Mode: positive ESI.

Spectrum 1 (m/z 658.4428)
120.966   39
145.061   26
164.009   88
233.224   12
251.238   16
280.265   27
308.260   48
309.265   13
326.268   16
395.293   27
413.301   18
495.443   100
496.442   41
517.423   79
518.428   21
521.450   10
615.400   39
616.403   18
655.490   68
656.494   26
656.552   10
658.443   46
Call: Composition C33H66NNaO8P+; not identified further. Likely class: Glycerophospholipids. tR 605 s.
Peak formulas, by exact mass: m/z 164.009 C2H8NNaO4P+ | m/z 251.238 C17H31O+ | m/z 280.265 C18H34NO+ | m/z 308.260 C19H34NO2+ | m/z 326.268 C19H36NO3+ | m/z 395.293 C20H44O5P+ | m/z 413.301 C20H46O6P+ | m/z 495.443 C31H59O4+ | m/z 517.423 C31H58NaO4+ | m/z 615.400 C31H61NaO8P+ loss of C2H5N | m/z 658.443 C33H66NNaO8P+ (precursor)

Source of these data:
Organism or sample type: Homo sapiens
Acquired on: maXis
Preparation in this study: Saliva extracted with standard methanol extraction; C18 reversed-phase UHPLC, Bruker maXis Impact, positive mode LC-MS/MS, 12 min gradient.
Extract: methanol
Material: saliva
Time: time point 5
Study: SEED - Saliva Metabolomics
Tags: SEED, Saliva
